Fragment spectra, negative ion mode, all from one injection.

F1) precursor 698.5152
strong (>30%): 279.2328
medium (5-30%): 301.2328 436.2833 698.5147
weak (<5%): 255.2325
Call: Likely formula C39H74NO7P ([M-H]-, ion C39H73NO7P-). Likely class: Glycerophospholipids. Confidence 0.98. RT = 9.8 min Collision energy 25.
Peak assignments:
698.5147 precursor
436.2833 C21H43NO6P-
279.2328 C18H31O2-
255.2325 C16H31O2-

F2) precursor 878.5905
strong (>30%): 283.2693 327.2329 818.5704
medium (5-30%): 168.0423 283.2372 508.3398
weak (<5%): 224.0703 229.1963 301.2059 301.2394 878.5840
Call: Likely formula C48H84NO8P ([M+HCOO]-, ion C49H85NO10P-). Likely class: Glycerophospholipids. Confidence 0.97. RT = 9.8 min Collision energy 25.
Peak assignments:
878.5840 precursor
818.5704 C47H81NO8P- loss of C2H4O2
508.3398 C25H51NO7P-
327.2329 C22H31O2-
229.1963 C17H25-
168.0423 C4H11NO4P-

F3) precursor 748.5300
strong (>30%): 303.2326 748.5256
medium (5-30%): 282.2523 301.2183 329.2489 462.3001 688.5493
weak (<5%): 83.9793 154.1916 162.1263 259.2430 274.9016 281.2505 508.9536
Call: Likely formula C43H76NO7P ([M-H]-, ion C43H75NO7P-). Likely class: Glycerophospholipids. Confidence 0.96. RT = 9.8 min Collision energy 25.
Peak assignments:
748.5256 precursor
329.2489 C22H33O2-
303.2326 C20H31O2-
259.2430 C19H31-

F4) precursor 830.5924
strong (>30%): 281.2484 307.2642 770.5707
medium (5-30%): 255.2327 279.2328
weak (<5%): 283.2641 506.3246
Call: PC 18:1_18:1, C44H84NO8P, [M+HCOO]-; phosphatidylcholine by its class-specific fragments. RT = 9.9 min Collision energy 25.
Peak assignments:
770.5707 C43H81NO8P- loss of C2H4O2
506.3246 C25H49NO7P-
307.2642 C20H35O2-
281.2484 C18H33O2-
279.2328 C18H31O2-
255.2327 C16H31O2-

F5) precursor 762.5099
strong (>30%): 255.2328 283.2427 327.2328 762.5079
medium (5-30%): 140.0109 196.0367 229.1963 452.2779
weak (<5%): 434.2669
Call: Fragments are those of a phosphatidylethanolamine. Mass fits PE 16:0_22:6, C43H74NO8P, as [M-H]-. RT = 9.9 min Collision energy 25.
Peak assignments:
762.5079 precursor
452.2779 C21H43NO7P-
327.2328 C22H31O2-
283.2427 C21H31-
255.2328 C16H31O2-
229.1963 C17H25-
140.0109 C2H7NO4P-

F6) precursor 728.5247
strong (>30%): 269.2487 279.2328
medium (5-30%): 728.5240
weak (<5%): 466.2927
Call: Level 3: PE 17:0_18:2 | C40H76NO8P | [M-H]-. RT = 9.9 min Collision energy 25.
Peak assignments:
728.5240 precursor
466.2927 C22H45NO7P-
279.2328 C18H31O2-
269.2487 C17H33O2-

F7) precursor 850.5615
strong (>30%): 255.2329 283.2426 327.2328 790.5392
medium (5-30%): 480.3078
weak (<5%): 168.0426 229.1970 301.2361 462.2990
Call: Lipid: PC 16:0_22:6 (C46H80NO8P, [M+HCOO]-). RT = 9.9 min Collision energy 25.
Peak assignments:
790.5392 C45H77NO8P- loss of C2H4O2
480.3078 C23H47NO7P-
327.2328 C22H31O2-
283.2426 C21H31-
255.2329 C16H31O2-
168.0426 C4H11NO4P-

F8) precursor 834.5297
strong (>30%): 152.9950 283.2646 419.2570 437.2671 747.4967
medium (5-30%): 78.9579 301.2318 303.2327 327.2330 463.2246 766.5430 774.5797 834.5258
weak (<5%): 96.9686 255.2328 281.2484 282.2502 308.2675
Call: [M-H]- of PS 18:0_22:6, C46H78NO10P (rule-based lipid annotation). RT = 9.9 min Collision energy 25.
Peak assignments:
834.5258 precursor
747.4967 C43H72O8P- loss of C3H5NO2
463.2246 C25H36O6P-
437.2671 C21H42O7P-
419.2570 C21H40O6P-
327.2330 C22H31O2-
303.2327 C20H31O2-
283.2646 C18H35O2-
152.9950 C3H6O5P-

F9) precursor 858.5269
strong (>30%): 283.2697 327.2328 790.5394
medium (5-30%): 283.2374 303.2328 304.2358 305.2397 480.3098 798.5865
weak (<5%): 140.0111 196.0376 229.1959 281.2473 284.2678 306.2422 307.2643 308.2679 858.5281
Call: Lipid PE 40:6 (C45H78NO8P, [M-H+HCOONa]-); chains and positions are not fixed. This ion alone may not settle the call. Confidence 0.91. RT = 9.9 min Collision energy 25.
Peak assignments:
858.5281 precursor
790.5394 C45H77NO8P- loss of CHNaO2
327.2328 C22H31O2-
303.2328 C20H31O2-
229.1959 C17H25-

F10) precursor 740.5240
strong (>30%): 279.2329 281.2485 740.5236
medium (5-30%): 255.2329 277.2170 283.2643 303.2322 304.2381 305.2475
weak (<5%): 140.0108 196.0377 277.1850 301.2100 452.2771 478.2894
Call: [M-H]- of PE 36:3, C41H76NO8P (rule-based lipid annotation). RT = 9.9 min Collision energy 25.
Peak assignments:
740.5236 precursor
305.2475 C20H33O2-
303.2322 C20H31O2-
283.2643 C18H35O2-
281.2485 C18H33O2-
279.2329 C18H31O2-
277.2170 C18H29O2-
255.2329 C16H31O2-
196.0377 C5H11NO5P-
140.0108 C2H7NO4P-

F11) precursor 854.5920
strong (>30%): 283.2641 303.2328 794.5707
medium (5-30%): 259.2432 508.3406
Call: Level 3: PC 18:0_20:4 | C46H84NO8P | [M+HCOO]-. RT = 9.9 min Collision energy 25.
Peak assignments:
794.5707 C45H81NO8P- loss of C2H4O2
508.3406 C25H51NO7P-
303.2328 C20H31O2-
283.2641 C18H35O2-
259.2432 C19H31-

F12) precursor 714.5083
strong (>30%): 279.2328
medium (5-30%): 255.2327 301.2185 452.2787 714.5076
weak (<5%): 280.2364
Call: Lipid: PE 16:0_18:2 (C39H74NO8P, [M-H]-). RT = 10.0 min Collision energy 25.
Peak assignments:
714.5076 precursor
452.2787 C21H43NO7P-
279.2328 C18H31O2-
255.2327 C16H31O2-

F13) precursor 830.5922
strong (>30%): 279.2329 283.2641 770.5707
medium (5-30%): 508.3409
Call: phosphatidylcholine; PC 18:0_18:2; C44H84NO8P; [M+HCOO]-. RT = 10.0 min Collision energy 25.
Peak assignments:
770.5707 C43H81NO8P- loss of C2H4O2
508.3409 C25H51NO7P-
283.2641 C18H35O2-
279.2329 C18H31O2-

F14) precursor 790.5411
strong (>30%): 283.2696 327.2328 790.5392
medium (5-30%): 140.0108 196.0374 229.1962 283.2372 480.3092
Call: Likely formula C45H78NO8P ([M-H]-, ion C45H77NO8P-). Likely class: Glycerophospholipids. Confidence 1.00. RT = 10.0 min Collision energy 25.
Peak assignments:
790.5392 precursor
480.3092 C23H47NO7P-
327.2328 C22H31O2-
229.1962 C17H25-
196.0374 C5H11NO5P-
140.0108 C2H7NO4P-

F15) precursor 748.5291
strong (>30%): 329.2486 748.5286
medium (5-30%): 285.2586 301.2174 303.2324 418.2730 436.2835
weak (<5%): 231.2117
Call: Likely formula C43H76NO7P ([M-H]-, ion C43H75NO7P-). Likely class: Glycerophospholipids. Confidence 0.98. RT = 10.0 min Collision energy 25.
Peak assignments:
748.5286 precursor
436.2835 C21H43NO6P-
418.2730 C21H41NO5P-
329.2486 C22H33O2-
303.2324 C20H31O2-
301.2174 C20H29O2-
285.2586 C21H33-

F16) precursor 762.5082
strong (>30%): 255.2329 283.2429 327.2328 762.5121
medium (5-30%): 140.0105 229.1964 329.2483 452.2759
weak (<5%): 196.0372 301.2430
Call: phosphatidylethanolamine; PE 16:0_22:6; C43H74NO8P; [M-H]-. Double-bond positions are not determined. RT = 10.0 min Collision energy 25.
Peak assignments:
762.5121 precursor
329.2483 C22H33O2-
327.2328 C22H31O2-
283.2429 C21H31-
255.2329 C16H31O2-
229.1964 C17H25-
196.0372 C5H11NO5P-

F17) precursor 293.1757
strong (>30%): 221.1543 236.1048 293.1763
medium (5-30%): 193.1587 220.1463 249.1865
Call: Composition C17H25O4-; not identified further. Confidence 1.00. RT = 10.0 min Collision energy 25.
Peak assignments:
293.1763 precursor
249.1865 C16H25O2- loss of CO2
236.1048 C13H16O4-•
221.1543 C14H21O2- loss of C3H4O2
220.1463 C14H20O2-•
193.1587 C13H21O-

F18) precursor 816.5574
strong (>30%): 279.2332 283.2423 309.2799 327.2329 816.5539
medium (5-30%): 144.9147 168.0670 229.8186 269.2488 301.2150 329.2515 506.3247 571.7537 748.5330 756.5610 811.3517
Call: Likely formula C47H80NO8P ([M-H]-, ion C47H79NO8P-). Likely class: Glycerophospholipids. Confidence 0.99. RT = 10.0 min Collision energy 25.
Peak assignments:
816.5539 precursor
506.3247 C25H49NO7P-
327.2329 C22H31O2-
309.2799 C20H37O2-
283.2423 C21H31-
279.2332 C18H31O2-
269.2488 C17H33O2-
168.0670 C8H10NO3-

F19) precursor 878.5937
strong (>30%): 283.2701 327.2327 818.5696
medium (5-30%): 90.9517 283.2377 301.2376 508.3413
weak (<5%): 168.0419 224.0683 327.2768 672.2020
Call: Likely formula C48H84NO8P ([M+HCOO]-, ion C49H85NO10P-). Likely class: Glycerophospholipids. Confidence 0.97. RT = 10.0 min Collision energy 25.
Peak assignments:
818.5696 C47H81NO8P- loss of C2H4O2
327.2327 C22H31O2-
301.2376 C17H33O4-
224.0683 C7H15NO5P-

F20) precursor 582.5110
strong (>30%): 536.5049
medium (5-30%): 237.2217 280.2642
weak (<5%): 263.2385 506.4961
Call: Composition C35H68NO5-; not identified further. Likely class: Sphingolipids. Confidence 1.00. RT = 10.0 min Collision energy 25.
Peak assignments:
536.5049 C34H66NO3- loss of CH2O2
280.2642 C18H34NO-
263.2385 C18H31O-
237.2217 C16H29O-

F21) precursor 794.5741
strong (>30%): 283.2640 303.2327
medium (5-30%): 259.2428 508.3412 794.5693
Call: Composition C45H81NO8P-; not identified further. Likely class: Glycerophospholipids. Confidence 0.98. RT = 10.0 min Collision energy 25.
Peak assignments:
794.5693 precursor
508.3412 C25H51NO7P-
303.2327 C20H31O2-
283.2640 C18H35O2-
259.2428 C19H31-

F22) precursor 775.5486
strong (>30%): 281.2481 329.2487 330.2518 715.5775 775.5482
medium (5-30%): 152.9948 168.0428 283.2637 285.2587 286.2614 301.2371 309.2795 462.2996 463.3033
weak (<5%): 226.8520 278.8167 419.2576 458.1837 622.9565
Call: Lipid: PG 18:0_18:1 (C42H81O10P, [M-H]-). RT = 10.0 min Collision energy 25.
Peak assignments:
775.5482 precursor
329.2487 C22H33O2-
309.2795 C20H37O2-
285.2587 C21H33-
283.2637 C18H35O2-
281.2481 C18H33O2-
168.0428 C8H8O4-•
152.9948 C3H6O5P-

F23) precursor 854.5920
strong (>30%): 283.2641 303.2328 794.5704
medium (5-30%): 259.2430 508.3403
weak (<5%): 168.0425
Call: Head-group and chain ions give phosphatidylcholine: PC 18:0_20:4, C46H84NO8P, [M+HCOO]-. Double-bond positions are not determined. RT = 10.1 min Collision energy 25.
Peak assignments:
794.5704 C45H81NO8P- loss of C2H4O2
508.3403 C25H51NO7P-
303.2328 C20H31O2-
283.2641 C18H35O2-
259.2430 C19H31-

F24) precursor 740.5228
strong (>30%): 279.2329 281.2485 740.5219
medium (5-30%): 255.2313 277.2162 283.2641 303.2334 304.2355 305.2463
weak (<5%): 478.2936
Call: phosphatidylethanolamine; PE 18:1_18:2; C41H76NO8P; [M-H]-. RT = 10.1 min Collision energy 25.
Peak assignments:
740.5219 precursor
478.2936 C23H45NO7P-
303.2334 C20H31O2-
283.2641 C18H35O2-
281.2485 C18H33O2-
279.2329 C18H31O2-
277.2162 C18H29O2-

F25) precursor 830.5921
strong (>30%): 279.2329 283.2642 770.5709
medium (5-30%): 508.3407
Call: Fragments are those of a phosphatidylcholine. Mass fits PC 18:0_18:2, C44H84NO8P, as [M+HCOO]-. RT = 10.1 min Collision energy 25.
Peak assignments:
770.5709 C43H81NO8P- loss of C2H4O2
508.3407 C25H51NO7P-
283.2642 C18H35O2-
279.2329 C18H31O2-

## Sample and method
Organism: Mus musculus
Instrument: Thermo Q Exactive Plus Orbitrap
Run details: material: liver; genotype: wild type; treatment: 24 h fasting, no NAC; method: negative mode, reversed phase C18; chromatography: Reversed phase; ACQUITY UPLC CSH C18 (100 x 2.1mm,1.7um)
Data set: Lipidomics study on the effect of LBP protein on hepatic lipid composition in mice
